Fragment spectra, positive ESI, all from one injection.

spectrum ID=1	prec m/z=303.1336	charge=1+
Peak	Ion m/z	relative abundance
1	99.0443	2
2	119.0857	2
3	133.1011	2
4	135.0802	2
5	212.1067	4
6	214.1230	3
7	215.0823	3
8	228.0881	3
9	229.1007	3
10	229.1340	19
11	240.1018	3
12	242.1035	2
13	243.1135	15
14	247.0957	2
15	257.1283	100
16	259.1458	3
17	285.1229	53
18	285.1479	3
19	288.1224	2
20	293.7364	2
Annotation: Ion formula C16H19N2O4+; adduct and structure open. Confidence 1.00. Observed at 5.9 min.
Peak formulas, by exact mass: 212.1067 C14H14NO+ (loss of C2H5NO3); 229.1340 C14H17N2O+ (loss of C2H2O3); 243.1135 C14H15N2O2+ (loss of C2H4O2); 257.1283 C15H17N2O2+ (loss of CH2O2); 285.1229 C16H17N2O3+ (loss of H2O)

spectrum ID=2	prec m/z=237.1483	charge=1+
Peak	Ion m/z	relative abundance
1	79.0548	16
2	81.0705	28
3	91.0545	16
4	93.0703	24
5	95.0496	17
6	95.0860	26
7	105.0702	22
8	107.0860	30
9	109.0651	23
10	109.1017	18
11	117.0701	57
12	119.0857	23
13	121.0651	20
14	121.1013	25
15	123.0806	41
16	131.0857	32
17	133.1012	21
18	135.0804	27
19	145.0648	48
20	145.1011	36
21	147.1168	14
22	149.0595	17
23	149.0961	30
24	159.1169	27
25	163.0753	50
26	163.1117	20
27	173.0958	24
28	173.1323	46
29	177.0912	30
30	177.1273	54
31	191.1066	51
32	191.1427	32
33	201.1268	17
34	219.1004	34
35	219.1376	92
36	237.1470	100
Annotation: Unknown. Observed at 5.9 min.

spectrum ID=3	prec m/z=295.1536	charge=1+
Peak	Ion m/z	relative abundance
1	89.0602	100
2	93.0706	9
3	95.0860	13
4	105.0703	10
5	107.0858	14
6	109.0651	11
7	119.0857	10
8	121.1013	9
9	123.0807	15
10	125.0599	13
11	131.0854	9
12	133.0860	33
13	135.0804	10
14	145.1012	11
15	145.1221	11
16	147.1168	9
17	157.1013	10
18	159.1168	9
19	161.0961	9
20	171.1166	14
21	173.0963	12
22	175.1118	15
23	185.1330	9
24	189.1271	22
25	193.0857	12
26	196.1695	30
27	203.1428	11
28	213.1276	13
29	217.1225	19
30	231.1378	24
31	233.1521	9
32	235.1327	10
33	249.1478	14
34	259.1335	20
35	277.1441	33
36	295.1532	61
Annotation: Ion formula C16H23O5+; adduct and structure open. Confidence 0.99. Observed at 5.9 min.
Peak formulas, by exact mass: 89.0602 C4H9O2+; 93.0706 C7H9+; 95.0860 C7H11+; 105.0703 C8H9+; 107.0858 C8H11+; 109.0651 C7H9O+; 119.0857 C9H11+; 121.1013 C9H13+; 123.0807 C8H11O+; 125.0599 C7H9O2+; 131.0854 C10H11+; 133.0860 C6H13O3+; 135.0804 C9H11O+; 145.1012 C11H13+; 145.1221 C8H17O2+; 147.1168 C11H15+; 157.1013 C12H13+; 159.1168 C12H15+; 161.0961 C11H13O+; 171.1166 C13H15+; 173.0963 C12H13O+; 175.1118 C12H15O+; 185.1330 C14H17+; 189.1271 C13H17O+; 193.0857 C11H13O3+; 203.1428 C14H19O+ (loss of C2H4O4); 213.1276 C15H17O+ (loss of CH6O4); 217.1225 C14H17O2+ (loss of C2H6O3); 231.1378 C15H19O2+ (loss of CH2O2 + H2O); 235.1327 C14H19O3+ (loss of C2H4O2); 259.1335 C16H19O3+ (loss of 2 H2O); 277.1441 C16H21O4+ (loss of H2O); 295.1532 C16H23O5+ precursor

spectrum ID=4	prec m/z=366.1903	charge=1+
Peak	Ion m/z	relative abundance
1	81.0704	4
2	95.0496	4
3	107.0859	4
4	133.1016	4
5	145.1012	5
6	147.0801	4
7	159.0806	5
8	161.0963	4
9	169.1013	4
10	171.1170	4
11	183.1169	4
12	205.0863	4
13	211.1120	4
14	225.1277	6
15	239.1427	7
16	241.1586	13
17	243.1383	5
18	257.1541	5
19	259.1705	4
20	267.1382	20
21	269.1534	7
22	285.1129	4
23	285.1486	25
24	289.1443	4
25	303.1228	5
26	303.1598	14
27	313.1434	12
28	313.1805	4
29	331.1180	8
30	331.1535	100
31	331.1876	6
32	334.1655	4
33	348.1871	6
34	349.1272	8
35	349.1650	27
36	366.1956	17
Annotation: Likely formula C19H24O6 ([M+NH4]+, ion C19H28NO6+). Confidence 0.95. Observed at 5.9 min.
Peak formulas, by exact mass: 81.0704 C6H9+; 95.0496 C6H7O+; 107.0859 C8H11+; 133.1016 C10H13+; 145.1012 C11H13+; 147.0801 C10H11O+; 159.0806 C11H11O+; 161.0963 C11H13O+; 169.1013 C13H13+; 171.1170 C13H15+; 183.1169 C14H15+; 205.0863 C12H13O3+; 225.1277 C16H17O+; 239.1427 C17H19O+; 241.1586 C17H21O+; 243.1383 C16H19O2+; 257.1541 C17H21O2+; 259.1705 C17H23O2+; 267.1382 C18H19O2+ (loss of CH9NO4); 269.1534 C18H21O2+ (loss of CH7NO4); 285.1129 C17H17O4+ (loss of C2H11NO2); 285.1486 C18H21O3+ (loss of CH7NO3); 289.1443 C17H21O4+ (loss of C2H7NO2); 303.1228 C17H19O5+ (loss of C2H9NO); 303.1598 C18H23O4+ (loss of CH5NO2); 313.1434 C19H21O4+ (loss of 2 H2O + NH3); 331.1535 C19H23O5+ (loss of H2O + NH3); 334.1655 C18H24NO5+ (loss of CH4O); 349.1650 C19H25O6+ (loss of NH3); 366.1956 C19H28NO6+ precursor

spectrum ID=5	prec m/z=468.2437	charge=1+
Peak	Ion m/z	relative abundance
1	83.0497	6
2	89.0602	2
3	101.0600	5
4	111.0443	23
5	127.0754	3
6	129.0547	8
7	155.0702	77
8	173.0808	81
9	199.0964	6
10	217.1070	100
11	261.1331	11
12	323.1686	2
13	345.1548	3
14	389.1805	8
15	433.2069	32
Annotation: Likely formula C20H34O11 ([M+NH4]+, ion C20H38NO11+). Likely class: Carboxylic acids and derivatives. Confidence 0.97. Observed at 5.9 min.
Peak formulas, by exact mass: 83.0497 C5H7O+; 101.0600 C5H9O2+; 111.0443 C6H7O2+; 129.0547 C6H9O3+; 155.0702 C8H11O3+; 173.0808 C8H13O4+; 199.0964 C10H15O4+; 217.1070 C10H17O5+; 261.1331 C12H21O6+; 389.1805 C18H29O9+ (loss of C2H9NO2); 433.2069 C20H33O10+ (loss of H2O + NH3)
Candidates for C20H34O11 [M+NH4]+, with the chance of each: O=C(O)CCCCC(=O)OCCOCCOCCOCCOC(=O)CCCCC(=O)O: 0.07; O=C(CCCCC(=O)OCCOCCOC(=O)CCCCC(=O)OCCO)OCCO (in silico): 0.05; not listed: 0.88

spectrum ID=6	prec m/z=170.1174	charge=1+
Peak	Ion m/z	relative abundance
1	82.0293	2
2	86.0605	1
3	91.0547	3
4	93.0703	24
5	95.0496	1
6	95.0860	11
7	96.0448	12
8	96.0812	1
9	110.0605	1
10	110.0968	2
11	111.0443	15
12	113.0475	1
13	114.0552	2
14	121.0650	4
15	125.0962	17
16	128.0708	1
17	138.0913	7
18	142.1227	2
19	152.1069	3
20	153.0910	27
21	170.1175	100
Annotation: Ion formula C9H16NO2+; adduct and structure open. Confidence 1.00. Observed at 5.9 min.
Peak formulas, by exact mass: 82.0293 C4H4NO+ (loss of C5H12O); 91.0547 C7H7+ (loss of C2H9NO2); 93.0703 C7H9+ (loss of C2H7NO2); 95.0496 C6H7O+ (loss of C3H9NO); 95.0860 C7H11+ (loss of C2H5NO2); 96.0448 C5H6NO+ (loss of C4H10O); 110.0605 C6H8NO+ (loss of C3H8O); 110.0968 C7H12N+ (loss of C2H4O2); 111.0443 C6H7O2+ (loss of C3H9N); 114.0552 C5H8NO2+ (loss of C4H8); 121.0650 C8H9O+ (loss of CH7NO); 125.0962 C8H13O+ (loss of CH3NO); 128.0708 C6H10NO2+ (loss of C3H6); 138.0913 C8H12NO+ (loss of CH4O); 142.1227 C8H16NO+ (loss of CO); 152.1069 C9H14NO+ (loss of H2O); 153.0910 C9H13O2+ (loss of NH3); 170.1175 C9H16NO2+ precursor

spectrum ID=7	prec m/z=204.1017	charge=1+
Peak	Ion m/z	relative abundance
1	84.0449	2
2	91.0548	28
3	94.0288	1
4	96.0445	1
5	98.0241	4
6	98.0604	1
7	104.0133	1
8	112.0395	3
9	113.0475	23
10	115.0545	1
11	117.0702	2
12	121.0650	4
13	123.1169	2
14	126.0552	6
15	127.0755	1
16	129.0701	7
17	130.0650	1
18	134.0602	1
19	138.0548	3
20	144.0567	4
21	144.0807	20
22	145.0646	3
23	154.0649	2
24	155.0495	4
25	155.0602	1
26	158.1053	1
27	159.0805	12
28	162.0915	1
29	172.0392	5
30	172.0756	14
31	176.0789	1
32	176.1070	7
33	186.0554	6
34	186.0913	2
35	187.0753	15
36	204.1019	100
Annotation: Ion formula C12H14NO2+; adduct and structure open. Confidence 1.00. Observed at 5.9 min.
Peak formulas, by exact mass: 84.0449 C4H6NO+; 91.0548 C7H7+; 98.0241 C4H4NO2+; 98.0604 C5H8NO+; 112.0395 C5H6NO2+ (loss of C7H8); 117.0702 C9H9+ (loss of C3H5NO2); 121.0650 C8H9O+ (loss of C4H5NO); 126.0552 C6H8NO2+ (loss of C6H6); 129.0701 C10H9+ (loss of C2H5NO2); 130.0650 C9H8N+ (loss of C3H6O2); 138.0548 C7H8NO2+ (loss of C5H6); 144.0567 C10H8O+•; 144.0807 C10H10N+ (loss of C2H4O2); 145.0646 C10H9O+ (loss of C2H5NO); 154.0649 C11H8N+ (loss of CH6O2); 155.0495 C11H7O+ (loss of CH7NO); 159.0805 C11H11O+ (loss of CH3NO); 172.0756 C11H10NO+ (loss of CH4O); 176.1070 C11H14NO+ (loss of CO); 186.0913 C12H12NO+ (loss of H2O); 187.0753 C12H11O2+ (loss of NH3); 204.1019 C12H14NO2+ precursor

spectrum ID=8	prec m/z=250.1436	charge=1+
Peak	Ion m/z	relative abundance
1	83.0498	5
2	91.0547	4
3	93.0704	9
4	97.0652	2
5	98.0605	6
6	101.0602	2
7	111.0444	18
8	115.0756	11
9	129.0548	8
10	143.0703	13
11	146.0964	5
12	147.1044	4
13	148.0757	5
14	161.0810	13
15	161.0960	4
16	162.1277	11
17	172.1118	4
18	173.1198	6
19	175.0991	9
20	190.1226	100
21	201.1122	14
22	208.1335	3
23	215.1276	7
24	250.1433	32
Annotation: Ion formula C14H20NO3+; adduct and structure open. Confidence 0.98. Observed at 5.9 min.
Peak formulas, by exact mass: 83.0498 C5H7O+; 93.0704 C7H9+; 98.0605 C5H8NO+; 111.0444 C6H7O2+; 115.0756 C6H11O2+; 129.0548 C6H9O3+; 143.0703 C7H11O3+; 146.0964 C10H12N+; 148.0757 C9H10NO+; 161.0960 C11H13O+ (loss of C3H7NO2); 162.1277 C11H16N+ (loss of C3H4O3); 190.1226 C12H16NO+ (loss of C2H4O2); 250.1433 C14H20NO3+ precursor

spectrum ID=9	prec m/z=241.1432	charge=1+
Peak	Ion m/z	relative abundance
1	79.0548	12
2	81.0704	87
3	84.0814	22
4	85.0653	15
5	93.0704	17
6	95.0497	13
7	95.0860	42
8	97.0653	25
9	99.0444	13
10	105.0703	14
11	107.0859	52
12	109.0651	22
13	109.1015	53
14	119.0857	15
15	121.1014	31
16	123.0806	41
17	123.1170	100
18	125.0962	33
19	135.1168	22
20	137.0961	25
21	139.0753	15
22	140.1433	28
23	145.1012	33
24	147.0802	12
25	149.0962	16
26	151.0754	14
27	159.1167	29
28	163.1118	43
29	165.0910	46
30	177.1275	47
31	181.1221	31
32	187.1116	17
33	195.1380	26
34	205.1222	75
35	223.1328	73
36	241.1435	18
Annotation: Formula only (level 4): C13H20O4, [M+H]+. Observed at 6.0 min.
Peak formulas, by exact mass: 79.0548 C6H7+; 81.0704 C6H9+; 85.0653 C5H9O+; 93.0704 C7H9+; 95.0497 C6H7O+; 95.0860 C7H11+; 97.0653 C6H9O+; 99.0444 C5H7O2+; 105.0703 C8H9+; 107.0859 C8H11+; 109.0651 C7H9O+; 109.1015 C8H13+; 119.0857 C9H11+; 121.1014 C9H13+; 123.0806 C8H11O+; 123.1170 C9H15+; 125.0962 C8H13O+; 135.1168 C10H15+; 137.0961 C9H13O+; 139.0753 C8H11O2+; 145.1012 C11H13+ (loss of C2H8O4); 147.0802 C10H11O+ (loss of C3H10O3); 149.0962 C10H13O+ (loss of C3H8O3); 151.0754 C9H11O2+ (loss of C4H10O2); 159.1167 C12H15+ (loss of CH6O4); 163.1118 C11H15O+ (loss of C2H6O3); 165.0910 C10H13O2+ (loss of C3H8O2); 177.1275 C12H17O+ (loss of CH2O2 + H2O); 181.1221 C11H17O2+ (loss of C2H4O2); 187.1116 C13H15O+ (loss of 3 H2O); 195.1380 C12H19O2+ (loss of CH2O2); 205.1222 C13H17O2+ (loss of 2 H2O); 223.1328 C13H19O3+ (loss of H2O); 241.1435 C13H21O4+ precursor

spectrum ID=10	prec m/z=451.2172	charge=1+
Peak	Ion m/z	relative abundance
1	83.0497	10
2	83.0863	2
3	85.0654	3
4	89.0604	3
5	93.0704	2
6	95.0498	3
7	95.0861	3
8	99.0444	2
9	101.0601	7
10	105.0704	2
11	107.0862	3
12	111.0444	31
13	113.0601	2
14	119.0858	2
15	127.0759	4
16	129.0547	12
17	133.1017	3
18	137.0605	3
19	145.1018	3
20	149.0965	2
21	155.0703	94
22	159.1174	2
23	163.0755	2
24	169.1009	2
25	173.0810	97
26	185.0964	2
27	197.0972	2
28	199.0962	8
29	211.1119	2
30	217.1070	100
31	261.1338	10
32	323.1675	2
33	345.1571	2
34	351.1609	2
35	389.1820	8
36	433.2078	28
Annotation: Likely formula C20H34O11 ([M+H]+, ion C20H35O11+). Confidence 0.98. Observed at 6.0 min.
Peak formulas, by exact mass: 83.0497 C5H7O+; 101.0601 C5H9O2+; 111.0444 C6H7O2+; 127.0759 C7H11O2+; 129.0547 C6H9O3+; 155.0703 C8H11O3+; 173.0810 C8H13O4+; 199.0962 C10H15O4+; 217.1070 C10H17O5+; 261.1338 C12H21O6+; 389.1820 C18H29O9+ (loss of C2H6O2); 433.2078 C20H33O10+ (loss of H2O)
Candidates for C20H34O11 [M+H]+, with the chance of each: O=C(O)CCCCC(=O)OCCOCCOC(=O)CCCCC(=O)OCCOCCO (in silico): 0.08; O=C(CCCCC(=O)OCCOCCOC(=O)CCCCC(=O)OCCO)OCCO (in silico): 0.06; not listed: 0.86

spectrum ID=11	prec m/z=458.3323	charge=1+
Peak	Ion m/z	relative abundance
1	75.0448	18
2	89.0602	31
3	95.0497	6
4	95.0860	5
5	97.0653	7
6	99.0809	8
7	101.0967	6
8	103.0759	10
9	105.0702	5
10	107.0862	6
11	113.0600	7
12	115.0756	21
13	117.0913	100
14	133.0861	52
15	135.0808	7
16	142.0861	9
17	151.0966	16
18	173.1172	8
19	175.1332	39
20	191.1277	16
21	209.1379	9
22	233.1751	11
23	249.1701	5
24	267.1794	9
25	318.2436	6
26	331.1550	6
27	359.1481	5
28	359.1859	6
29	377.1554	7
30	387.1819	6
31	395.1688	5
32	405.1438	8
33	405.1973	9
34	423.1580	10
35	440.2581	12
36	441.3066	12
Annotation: Likely formula C21H44O9 ([M+NH4]+, ion C21H48NO9+). Confidence 0.97. Observed at 6.0 min.
Peak formulas, by exact mass: 75.0448 C3H7O2+; 89.0602 C4H9O2+; 95.0497 C6H7O+; 95.0860 C7H11+; 97.0653 C6H9O+; 99.0809 C6H11O+; 101.0967 C6H13O+; 103.0759 C5H11O2+; 105.0702 C8H9+; 107.0862 C8H11+; 113.0600 C6H9O2+; 115.0756 C6H11O2+; 117.0913 C6H13O2+; 133.0861 C6H13O3+; 135.0808 C9H11O+; 151.0966 C6H15O4+; 173.1172 C9H17O3+; 175.1332 C9H19O3+; 191.1277 C9H19O4+; 209.1379 C9H21O5+; 233.1751 C12H25O4+; 249.1701 C12H25O5+; 441.3066 C21H45O9+ (loss of NH3)
Candidates for C21H44O9 [M+NH4]+, with the chance of each: CC(CO)OCC(C)OCC(C)OCC(C)OCC(C)OCCOCCOCCO (in silico): 0.04; CC(CO)OCC(C)OCC(C)OCC(C)OCC(C)OCC(C)OCC(O)CO: 0.03; OCCCOCCCOCCCOCCCOCCCOCCCOCC(O)CO (in silico): 0.03; not listed: 0.90

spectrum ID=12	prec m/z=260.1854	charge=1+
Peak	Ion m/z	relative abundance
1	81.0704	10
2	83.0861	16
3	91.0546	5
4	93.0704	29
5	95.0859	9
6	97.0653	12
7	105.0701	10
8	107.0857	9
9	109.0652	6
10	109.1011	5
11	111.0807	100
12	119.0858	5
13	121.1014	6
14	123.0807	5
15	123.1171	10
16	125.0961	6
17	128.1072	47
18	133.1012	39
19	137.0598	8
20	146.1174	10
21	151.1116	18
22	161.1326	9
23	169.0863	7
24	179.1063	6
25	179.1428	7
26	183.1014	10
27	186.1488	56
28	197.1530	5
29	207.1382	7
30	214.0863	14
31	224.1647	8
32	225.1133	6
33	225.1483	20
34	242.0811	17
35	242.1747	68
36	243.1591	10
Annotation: Ion formula C13H26NO4+; adduct and structure open. Confidence 0.99. Observed at 6.0 min.
Peak formulas, by exact mass: 81.0704 C6H9+; 83.0861 C6H11+; 91.0546 C7H7+; 93.0704 C7H9+; 95.0859 C7H11+; 97.0653 C6H9O+; 105.0701 C8H9+; 107.0857 C8H11+; 109.0652 C7H9O+; 109.1011 C8H13+; 111.0807 C7H11O+; 119.0858 C9H11+; 121.1014 C9H13+; 123.0807 C8H11O+; 123.1171 C9H15+; 125.0961 C8H13O+; 133.1012 C10H13+; 137.0598 C8H9O2+; 151.1116 C10H15O+; 161.1326 C12H17+ (loss of CH9NO4); 179.1063 C11H15O2+ (loss of C2H11NO2); 179.1428 C12H19O+ (loss of CH7NO3); 183.1014 C10H15O3+ (loss of C3H11NO); 186.1488 C10H20NO2+ (loss of C3H6O2); 197.1530 C12H21O2+ (loss of CH5NO2); 207.1382 C13H19O2+ (loss of 2 H2O + NH3); 224.1647 C13H22NO2+ (loss of 2 H2O); 225.1483 C13H21O3+ (loss of H2O + NH3); 242.1747 C13H24NO3+ (loss of H2O); 243.1591 C13H23O4+ (loss of NH3)

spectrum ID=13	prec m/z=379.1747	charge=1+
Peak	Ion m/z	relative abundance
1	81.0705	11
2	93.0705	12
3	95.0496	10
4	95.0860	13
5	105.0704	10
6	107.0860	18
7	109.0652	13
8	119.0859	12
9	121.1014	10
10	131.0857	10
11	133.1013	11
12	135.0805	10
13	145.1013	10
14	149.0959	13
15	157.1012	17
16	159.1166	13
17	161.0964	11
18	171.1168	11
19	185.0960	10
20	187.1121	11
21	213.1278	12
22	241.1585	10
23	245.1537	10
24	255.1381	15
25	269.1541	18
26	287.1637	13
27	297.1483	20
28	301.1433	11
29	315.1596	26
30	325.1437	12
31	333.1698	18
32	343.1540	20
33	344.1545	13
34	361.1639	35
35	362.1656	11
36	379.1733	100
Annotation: Unknown. Observed at 6.0 min.

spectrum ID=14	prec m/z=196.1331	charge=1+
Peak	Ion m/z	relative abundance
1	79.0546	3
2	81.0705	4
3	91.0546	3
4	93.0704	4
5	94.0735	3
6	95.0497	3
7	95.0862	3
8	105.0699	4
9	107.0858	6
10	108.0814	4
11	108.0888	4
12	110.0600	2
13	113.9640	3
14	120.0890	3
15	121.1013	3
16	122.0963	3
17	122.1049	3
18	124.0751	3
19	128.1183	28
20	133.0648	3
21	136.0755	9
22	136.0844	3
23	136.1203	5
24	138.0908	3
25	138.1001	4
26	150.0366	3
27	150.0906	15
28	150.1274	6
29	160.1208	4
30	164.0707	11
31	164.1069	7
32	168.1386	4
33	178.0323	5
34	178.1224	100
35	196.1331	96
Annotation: Ion formula C11H18NO2+; adduct and structure open. Confidence 1.00. Observed at 6.0 min.
Peak formulas, by exact mass: 93.0704 C7H9+; 105.0699 C8H9+ (loss of C3H9NO2); 107.0858 C8H11+ (loss of C3H7NO2); 136.0755 C8H10NO+ (loss of C3H8O); 150.1274 C10H16N+ (loss of CH2O2); 164.1069 C10H14NO+ (loss of CH4O); 178.1224 C11H16NO+ (loss of H2O); 196.1331 C11H18NO2+ precursor

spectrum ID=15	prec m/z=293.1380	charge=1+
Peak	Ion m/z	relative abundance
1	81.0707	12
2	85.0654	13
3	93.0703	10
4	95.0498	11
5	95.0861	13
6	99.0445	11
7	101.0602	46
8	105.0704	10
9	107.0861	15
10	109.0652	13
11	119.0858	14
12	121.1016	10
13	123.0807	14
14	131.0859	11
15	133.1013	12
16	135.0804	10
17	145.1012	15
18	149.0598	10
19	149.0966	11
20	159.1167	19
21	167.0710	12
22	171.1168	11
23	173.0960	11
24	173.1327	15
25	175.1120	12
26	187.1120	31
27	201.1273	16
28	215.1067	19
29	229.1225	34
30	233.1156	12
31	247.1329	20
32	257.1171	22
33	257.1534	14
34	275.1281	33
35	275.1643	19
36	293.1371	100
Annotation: Ion formula C16H21O5+; adduct and structure open. Confidence 0.99. Observed at 6.0 min.
Peak formulas, by exact mass: 81.0707 C6H9+; 85.0654 C5H9O+; 93.0703 C7H9+; 95.0498 C6H7O+; 95.0861 C7H11+; 99.0445 C5H7O2+; 101.0602 C5H9O2+; 105.0704 C8H9+; 107.0861 C8H11+; 109.0652 C7H9O+; 119.0858 C9H11+; 121.1016 C9H13+; 123.0807 C8H11O+; 131.0859 C10H11+; 133.1013 C10H13+; 135.0804 C9H11O+; 145.1012 C11H13+; 149.0598 C9H9O2+; 149.0966 C10H13O+; 159.1167 C12H15+; 167.0710 C9H11O3+; 171.1168 C13H15+; 173.0960 C12H13O+; 173.1327 C13H17+; 175.1120 C12H15O+; 187.1120 C13H15O+; 201.1273 C14H17O+ (loss of C2H4O4); 215.1067 C14H15O2+ (loss of C2H6O3); 229.1225 C15H17O2+ (loss of CH2O2 + H2O); 247.1329 C15H19O3+ (loss of CH2O2); 257.1171 C16H17O3+ (loss of 2 H2O); 275.1281 C16H19O4+ (loss of H2O); 293.1371 C16H21O5+ precursor

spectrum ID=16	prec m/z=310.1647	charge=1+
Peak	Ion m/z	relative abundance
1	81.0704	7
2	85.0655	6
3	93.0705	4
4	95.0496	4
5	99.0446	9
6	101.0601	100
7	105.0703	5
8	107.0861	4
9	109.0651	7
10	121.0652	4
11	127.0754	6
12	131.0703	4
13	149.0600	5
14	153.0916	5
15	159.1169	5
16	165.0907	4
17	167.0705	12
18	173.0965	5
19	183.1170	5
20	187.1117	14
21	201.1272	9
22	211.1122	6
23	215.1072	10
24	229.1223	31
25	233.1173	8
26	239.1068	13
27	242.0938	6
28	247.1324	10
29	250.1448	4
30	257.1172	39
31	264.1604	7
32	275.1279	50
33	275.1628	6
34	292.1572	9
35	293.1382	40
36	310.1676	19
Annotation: Ion formula C16H24NO5+; adduct and structure open. Confidence 1.00. Observed at 6.1 min.
Peak formulas, by exact mass: 81.0704 C6H9+; 85.0655 C5H9O+; 99.0446 C5H7O2+; 101.0601 C5H9O2+; 105.0703 C8H9+; 107.0861 C8H11+; 109.0651 C7H9O+; 121.0652 C8H9O+; 127.0754 C7H11O2+; 149.0600 C9H9O2+; 153.0916 C9H13O2+; 159.1169 C12H15+; 167.0705 C9H11O3+; 173.0965 C12H13O+; 183.1170 C14H15+; 187.1117 C13H15O+; 201.1272 C14H17O+; 211.1122 C15H15O+ (loss of CH9NO4); 215.1072 C14H15O2+ (loss of C2H9NO3); 229.1223 C15H17O2+ (loss of CH7NO3); 233.1173 C14H17O3+ (loss of C2H7NO2); 239.1068 C16H15O2+ (loss of H9NO3); 247.1324 C15H19O3+ (loss of CH5NO2); 257.1172 C16H17O3+ (loss of 2 H2O + NH3); 264.1604 C15H22NO3+ (loss of CH2O2); 275.1279 C16H19O4+ (loss of H2O + NH3); 293.1382 C16H21O5+ (loss of NH3); 310.1676 C16H24NO5+ precursor

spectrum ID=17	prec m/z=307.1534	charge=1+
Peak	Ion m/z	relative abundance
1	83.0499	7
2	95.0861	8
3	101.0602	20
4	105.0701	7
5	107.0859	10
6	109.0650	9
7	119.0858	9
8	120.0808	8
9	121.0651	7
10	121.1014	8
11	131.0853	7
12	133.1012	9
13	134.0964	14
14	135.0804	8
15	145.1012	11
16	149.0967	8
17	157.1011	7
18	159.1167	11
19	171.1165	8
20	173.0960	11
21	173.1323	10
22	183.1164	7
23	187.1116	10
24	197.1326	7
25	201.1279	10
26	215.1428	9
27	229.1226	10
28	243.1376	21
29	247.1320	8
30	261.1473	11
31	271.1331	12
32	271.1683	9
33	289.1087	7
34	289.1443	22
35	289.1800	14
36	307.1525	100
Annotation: Unknown. Observed at 6.1 min.

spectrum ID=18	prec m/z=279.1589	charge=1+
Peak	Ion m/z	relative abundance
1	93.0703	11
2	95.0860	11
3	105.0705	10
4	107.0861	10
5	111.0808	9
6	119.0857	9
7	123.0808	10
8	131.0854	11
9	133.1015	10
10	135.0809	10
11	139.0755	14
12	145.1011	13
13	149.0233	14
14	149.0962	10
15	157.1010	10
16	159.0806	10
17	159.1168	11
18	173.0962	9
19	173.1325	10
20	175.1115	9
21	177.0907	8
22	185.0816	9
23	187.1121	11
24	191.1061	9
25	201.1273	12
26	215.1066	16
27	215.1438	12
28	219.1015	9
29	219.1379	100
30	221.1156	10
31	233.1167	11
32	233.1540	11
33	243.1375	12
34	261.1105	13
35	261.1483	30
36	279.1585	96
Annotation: Likely formula C16H22O4 ([M+H]+, ion C16H23O4+). Confidence 0.87. Observed at 6.1 min.
Peak formulas, by exact mass: 93.0703 C7H9+; 95.0860 C7H11+; 105.0705 C8H9+; 107.0861 C8H11+; 111.0808 C7H11O+; 119.0857 C9H11+; 123.0808 C8H11O+; 131.0854 C10H11+; 133.1015 C10H13+; 135.0809 C9H11O+; 139.0755 C8H11O2+; 145.1011 C11H13+; 149.0233 C8H5O3+; 149.0962 C10H13O+; 157.1010 C12H13+; 159.0806 C11H11O+; 159.1168 C12H15+; 173.0962 C12H13O+; 173.1325 C13H17+; 175.1115 C12H15O+; 177.0907 C11H13O2+; 185.0816 C9H13O4+ (loss of C7H10); 187.1121 C13H15O+ (loss of C3H8O3); 191.1061 C12H15O2+ (loss of C4H8O2); 201.1273 C14H17O+ (loss of C2H6O3); 215.1066 C14H15O2+ (loss of C2H8O2); 215.1438 C15H19O+ (loss of CH2O2 + H2O); 219.1015 C13H15O3+ (loss of C3H8O); 219.1379 C14H19O2+ (loss of C2H4O2); 233.1167 C14H17O3+ (loss of C2H6O); 233.1540 C15H21O2+ (loss of CH2O2); 243.1375 C16H19O2+ (loss of 2 H2O); 261.1483 C16H21O3+ (loss of H2O); 279.1585 C16H23O4+ precursor

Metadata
Source given for the study: environmental samples
Acquired on: Q Exactive
Method: C18 reverse phase, Q Exactive
Depth (m): 14
Setting: nearshore
Extract: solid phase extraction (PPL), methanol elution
Material: seawater dissolved organic matter
Title: DOM samples from Aruba 2019
Keywords: dissolved organic matter
